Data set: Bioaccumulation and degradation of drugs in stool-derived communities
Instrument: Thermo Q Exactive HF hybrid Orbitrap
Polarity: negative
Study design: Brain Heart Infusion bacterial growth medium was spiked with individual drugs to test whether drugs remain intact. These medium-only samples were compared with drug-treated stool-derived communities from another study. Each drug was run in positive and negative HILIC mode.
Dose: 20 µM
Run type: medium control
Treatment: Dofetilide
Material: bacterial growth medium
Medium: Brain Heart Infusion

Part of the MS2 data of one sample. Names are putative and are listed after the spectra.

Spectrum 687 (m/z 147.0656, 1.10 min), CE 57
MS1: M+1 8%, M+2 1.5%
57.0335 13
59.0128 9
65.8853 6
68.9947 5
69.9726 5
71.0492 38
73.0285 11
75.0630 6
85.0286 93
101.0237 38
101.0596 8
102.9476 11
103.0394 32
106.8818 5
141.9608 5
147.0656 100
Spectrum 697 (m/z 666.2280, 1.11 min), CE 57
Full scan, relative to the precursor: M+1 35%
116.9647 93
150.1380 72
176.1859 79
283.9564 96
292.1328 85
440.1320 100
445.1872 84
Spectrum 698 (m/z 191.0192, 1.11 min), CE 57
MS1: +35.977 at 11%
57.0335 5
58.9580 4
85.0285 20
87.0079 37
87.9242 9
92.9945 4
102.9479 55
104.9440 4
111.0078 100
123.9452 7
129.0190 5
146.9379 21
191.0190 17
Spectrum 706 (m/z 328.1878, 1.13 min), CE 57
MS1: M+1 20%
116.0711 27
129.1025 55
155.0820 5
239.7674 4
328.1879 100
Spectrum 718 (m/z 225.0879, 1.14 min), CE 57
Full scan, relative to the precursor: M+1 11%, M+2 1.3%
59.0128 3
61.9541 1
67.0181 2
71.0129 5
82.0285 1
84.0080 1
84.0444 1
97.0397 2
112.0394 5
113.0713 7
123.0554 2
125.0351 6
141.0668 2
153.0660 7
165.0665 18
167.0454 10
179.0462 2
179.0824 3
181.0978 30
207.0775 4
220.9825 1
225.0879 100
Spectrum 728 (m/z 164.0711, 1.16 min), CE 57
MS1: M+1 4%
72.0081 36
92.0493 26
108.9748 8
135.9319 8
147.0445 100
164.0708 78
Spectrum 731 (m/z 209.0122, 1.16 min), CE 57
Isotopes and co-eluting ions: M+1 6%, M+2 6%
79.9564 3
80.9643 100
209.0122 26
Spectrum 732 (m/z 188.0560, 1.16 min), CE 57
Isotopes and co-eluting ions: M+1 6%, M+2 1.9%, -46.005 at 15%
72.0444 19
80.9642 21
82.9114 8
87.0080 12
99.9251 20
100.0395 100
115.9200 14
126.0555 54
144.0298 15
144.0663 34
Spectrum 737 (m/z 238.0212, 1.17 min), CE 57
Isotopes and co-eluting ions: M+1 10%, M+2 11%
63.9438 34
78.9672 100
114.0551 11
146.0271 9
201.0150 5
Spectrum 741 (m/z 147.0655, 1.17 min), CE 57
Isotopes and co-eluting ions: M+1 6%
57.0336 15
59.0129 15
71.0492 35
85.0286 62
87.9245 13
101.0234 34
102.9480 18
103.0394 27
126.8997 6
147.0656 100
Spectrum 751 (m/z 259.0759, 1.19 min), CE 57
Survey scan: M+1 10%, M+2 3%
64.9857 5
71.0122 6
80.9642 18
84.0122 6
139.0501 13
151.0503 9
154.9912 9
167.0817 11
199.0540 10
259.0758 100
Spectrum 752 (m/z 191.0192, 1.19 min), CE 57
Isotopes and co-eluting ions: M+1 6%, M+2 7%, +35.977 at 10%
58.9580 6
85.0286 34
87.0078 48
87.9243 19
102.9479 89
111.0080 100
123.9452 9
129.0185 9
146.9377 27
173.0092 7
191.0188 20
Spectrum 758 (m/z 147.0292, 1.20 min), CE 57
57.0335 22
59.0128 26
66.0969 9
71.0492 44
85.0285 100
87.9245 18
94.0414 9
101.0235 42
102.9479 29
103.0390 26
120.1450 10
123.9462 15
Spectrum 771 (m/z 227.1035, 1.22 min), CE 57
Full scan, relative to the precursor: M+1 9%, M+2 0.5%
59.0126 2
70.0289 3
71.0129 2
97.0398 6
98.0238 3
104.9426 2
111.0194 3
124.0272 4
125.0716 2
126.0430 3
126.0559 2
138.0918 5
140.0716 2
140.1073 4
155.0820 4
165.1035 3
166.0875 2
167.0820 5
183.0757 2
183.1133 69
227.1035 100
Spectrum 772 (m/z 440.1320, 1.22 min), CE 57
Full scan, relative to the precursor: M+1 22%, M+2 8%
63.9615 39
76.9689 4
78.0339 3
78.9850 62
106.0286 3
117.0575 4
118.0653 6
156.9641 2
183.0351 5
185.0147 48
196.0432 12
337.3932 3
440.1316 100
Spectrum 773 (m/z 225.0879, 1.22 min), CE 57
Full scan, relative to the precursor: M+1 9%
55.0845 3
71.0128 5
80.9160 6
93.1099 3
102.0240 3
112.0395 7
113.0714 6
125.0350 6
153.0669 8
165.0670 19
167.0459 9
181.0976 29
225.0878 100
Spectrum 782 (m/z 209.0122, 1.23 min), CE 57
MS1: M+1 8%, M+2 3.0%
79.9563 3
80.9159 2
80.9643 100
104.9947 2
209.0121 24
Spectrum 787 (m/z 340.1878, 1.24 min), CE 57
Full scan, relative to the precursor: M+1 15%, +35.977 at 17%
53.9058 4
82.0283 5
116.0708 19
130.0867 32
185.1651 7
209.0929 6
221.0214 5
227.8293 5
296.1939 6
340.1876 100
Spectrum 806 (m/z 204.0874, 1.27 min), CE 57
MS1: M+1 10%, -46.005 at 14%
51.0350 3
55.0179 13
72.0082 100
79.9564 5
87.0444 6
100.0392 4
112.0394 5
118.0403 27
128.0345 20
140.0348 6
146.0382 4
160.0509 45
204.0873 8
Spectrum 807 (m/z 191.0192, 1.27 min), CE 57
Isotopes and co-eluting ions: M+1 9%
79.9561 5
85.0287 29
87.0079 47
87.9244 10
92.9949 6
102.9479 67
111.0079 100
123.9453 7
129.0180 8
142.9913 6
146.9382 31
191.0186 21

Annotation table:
687 (147.0656): Ion formula C6H11O4-; adduct and structure open.
Fragment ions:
57.0335 C3H5O- loss of C3H6O3
59.0128 C2H3O2- loss of C4H8O2
71.0492 C4H7O- loss of C2H4O3
73.0285 C3H5O2- loss of C3H6O2
85.0286 C4H5O2- loss of C2H6O2
101.0237 C4H5O3- loss of C2H6O
101.0596 C5H9O2- loss of CH2O2
103.0394 C4H7O3- loss of C2H4O
147.0656 C6H11O4- precursor
697 (666.2280): Unknown.
698 (191.0192): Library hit: Citric acid; C6H8O7; [M-H]-; O=C(O)CC(O)(CC(=O)O)C(=O)O. Compound class: Carboxylic acids and derivatives.
Fragment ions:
57.0335 C3H5O-
85.0285 C4H5O2-
87.0079 C3H3O3-
111.0078 C5H3O3- loss of CH4O4
129.0190 C5H5O4- loss of CH2O3
191.0190 C6H7O7- precursor
706 (328.1878): Ion formula C15H26N3O5-; adduct and structure open.
Fragment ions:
116.0711 C5H10NO2-
129.1025 C6H13N2O-
155.0820 C7H11N2O2-
328.1879 C15H26N3O5- precursor
718 (225.0879): Ion formula C10H13N2O4-; adduct and structure open. Class: Carboxylic acids and derivatives.
Fragment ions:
59.0128 C2H3O2-
67.0181 C4H3O-
71.0129 C3H3O2-
84.0444 C4H6NO-
97.0397 C4H5N2O-
112.0394 C5H6NO2-
113.0713 C5H9N2O-
123.0554 C6H7N2O-
125.0351 C5H5N2O2-
141.0668 C6H9N2O2- loss of C4H4O2
153.0660 C7H9N2O2- loss of C3H4O2
165.0665 C8H9N2O2- loss of C2H4O2
167.0454 C7H7N2O3- loss of C3H6O
179.0462 C8H7N2O3- loss of C2H6O
179.0824 C9H11N2O2- loss of CH2O2
181.0978 C9H13N2O2- loss of CO2
207.0775 C10H11N2O3- loss of H2O
225.0879 C10H13N2O4- precursor
728 (164.0711): Ion formula C9H10NO2-; adduct and structure open. Class: Carboxylic acids and derivatives.
Fragment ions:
72.0081 C2H2NO2- loss of C7H8
92.0493 C6H6N- loss of C3H4O2
147.0445 C9H7O2- loss of NH3
164.0708 C9H10NO2- precursor
731 (209.0122): C6H9O6S-; most likely C6H10O6S as [M-H]-. No structure assigned.
Fragment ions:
80.9643 HO3S-
209.0122 C6H9O6S- precursor
732 (188.0560): Ion formula C7H10NO5-; adduct and structure open.
Fragment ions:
72.0444 C3H6NO-
87.0080 C3H3O3-
100.0395 C4H6NO2- loss of C3H4O3
126.0555 C6H8NO2- loss of CH2O3
144.0298 C5H6NO4- loss of C2H4O
144.0663 C6H10NO3- loss of CO2
737 (238.0212): C7H12NO4S2-; most likely C7H13NO4S2 as [M-H]-. No structure assigned. Class: Carboxylic acids and derivatives.
Ranked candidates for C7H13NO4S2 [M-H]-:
8% CSSCC(NC(=O)C(C)O)C(=O)O (in silico)
7% CSSCC(NC(C)C(=O)O)C(=O)O (in silico)
85% something else
Fragment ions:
78.9672 CH3S2-
114.0551 C5H8NO2-
146.0271 C5H8NO2S- loss of C2H4O2S
741 (147.0655): Ion formula probably C6H11O4-.
Fragment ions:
57.0336 C3H5O- loss of C3H6O3
59.0129 C2H3O2- loss of C4H8O2
71.0492 C4H7O- loss of C2H4O3
85.0286 C4H5O2- loss of C2H6O2
101.0234 C4H5O3- loss of C2H6O
103.0394 C4H7O3- loss of C2H4O
147.0656 C6H11O4- precursor
751 (259.0759): Ion formula C10H15N2O4S-; adduct and structure open. Class: Carboximidic acids and derivatives.
Fragment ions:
71.0122 C3H3O2-
80.9642 HO3S-
139.0501 C6H7N2O2-
151.0503 C7H7N2O2-
154.9912 C5H3N2O2S-
167.0817 C8H11N2O2- loss of C2H4O2S
199.0540 C8H11N2O2S- loss of C2H4O2
259.0758 C10H15N2O4S- precursor
752 (191.0192): Level 2: Citric acid | C6H8O7 | [M-H]- | O=C(O)CC(O)(CC(=O)O)C(=O)O. Belongs to Carboxylic acids and derivatives.
Fragment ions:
85.0286 C4H5O2-
87.0078 C3H3O3-
111.0080 C5H3O3- loss of CH4O4
129.0185 C5H5O4- loss of CH2O3
173.0092 C6H5O6- loss of H2O
191.0188 C6H7O7- precursor
758 (147.0292): Ion formula C5H7O5-; adduct and structure open.
Fragment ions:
57.0335 C3H5O- loss of C2H2O4
59.0128 C2H3O2- loss of C3H4O3
85.0285 C4H5O2- loss of CH2O3
101.0235 C4H5O3- loss of CH2O2
103.0390 C4H7O3- loss of CO2
771 (227.1035): C10H15N2O4-; most likely C10H16N2O4 as [M-H]-. No structure assigned. Class: Carboxylic acids and derivatives.
Ranked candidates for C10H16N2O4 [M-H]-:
14% CC(C)CC1NC(=O)C(CC(=O)O)NC1=O
8% 2-(5-butan-2-yl-3,6-dioxopiperazin-2-yl)acetic acid, CCC(C)C1NC(=O)C(CC(=O)O)NC1=O (in silico)
78% something else
Fragment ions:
70.0289 C3H4NO-
97.0398 C4H5N2O-
98.0238 C4H4NO2-
111.0194 C4H3N2O2-
138.0918 C8H12NO- loss of C2H3NO3
140.1073 C8H14NO- loss of C2HNO3
155.0820 C7H11N2O2- loss of C3H4O2
167.0820 C8H11N2O2- loss of C2H4O2
183.1133 C9H15N2O2- loss of CO2
227.1035 C10H15N2O4- precursor
772 (440.1320): Dofetilide, C19H27N3O5S2, [M-H]-, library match (level 2). SMILES CN(CCOc1ccc(NS(C)(=O)=O)cc1)CCc1ccc(NS(C)(=O)=O)cc1 Isomers are not excluded. Class: Benzenoids / Benzene and substituted derivatives.
Fragment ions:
76.9689 CHO2S-
78.0339 C5H4N-
78.9850 CH3O2S-
106.0286 C6H4NO-
118.0653 C8H8N-
196.0432 C9H10NO2S- (piece *CCc1ccc(NS(C)(=O)=O)cc1)
440.1316 C19H26N3O5S2- precursor
773 (225.0879): Ion formula C10H13N2O4-; adduct and structure open. Class: Carboxylic acids and derivatives.
Fragment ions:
71.0128 C3H3O2-
112.0395 C5H6NO2-
113.0714 C5H9N2O-
125.0350 C5H5N2O2-
153.0669 C7H9N2O2- loss of C3H4O2
165.0670 C8H9N2O2- loss of C2H4O2
167.0459 C7H7N2O3- loss of C3H6O
181.0976 C9H13N2O2- loss of CO2
225.0878 C10H13N2O4- precursor
782 (209.0122): C6H9O6S-; most likely C6H10O6S as [M-H]-. No structure assigned.
Ranked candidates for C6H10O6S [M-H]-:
8% CCOC(=O)C(=O)CCS(=O)(=O)O (in silico)
3% 1-methoxy-1,4-dioxopentane-3-sulfonic acid, COC(=O)CC(C(C)=O)S(=O)(=O)O
89% something else
Fragment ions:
80.9643 HO3S-
209.0121 C6H9O6S- precursor
787 (340.1878): C16H26N3O5-; most likely C16H27N3O5 as [M-H]-. No structure assigned.
Ranked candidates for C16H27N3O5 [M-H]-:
13% CCC(C)C(NC(=O)C1CCC(=O)N1)C(=O)NC(C(=O)O)C(C)C (in silico)
4% CC(C)CC(NC(=O)C1CCC(=O)N1)C(=O)NC(C(=O)O)C(C)C (in silico)
83% something else
Fragment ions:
82.0283 C4H4NO-
116.0708 C5H10NO2-
130.0867 C6H12NO2-
185.1651 C10H21N2O-
209.0929 C10H13N2O3-
296.1939 C15H26N3O3- loss of CO2
340.1876 C16H26N3O5- precursor
806 (204.0874): Ion formula C8H14NO5-; adduct and structure open. Class: Carboxylic acids and derivatives.
Fragment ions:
55.0179 C3H3O-
72.0082 C2H2NO2-
87.0444 C4H7O2-
100.0392 C4H6NO2-
112.0394 C5H6NO2- loss of C3H8O3
128.0345 C5H6NO3- loss of C3H8O2
140.0348 C6H6NO3- loss of C2H8O2
204.0873 C8H14NO5- precursor
807 (191.0192): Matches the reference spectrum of Citric acid. Formula C6H8O7, ion [M-H]-, structure O=C(O)CC(O)(CC(=O)O)C(=O)O. Class: Organic acids and derivatives / Carboxylic acids and derivatives.
Fragment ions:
85.0287 C4H5O2-
87.0079 C3H3O3-
111.0079 C5H3O3- loss of CH4O4
129.0180 C5H5O4- loss of CH2O3
191.0186 C6H7O7- precursor
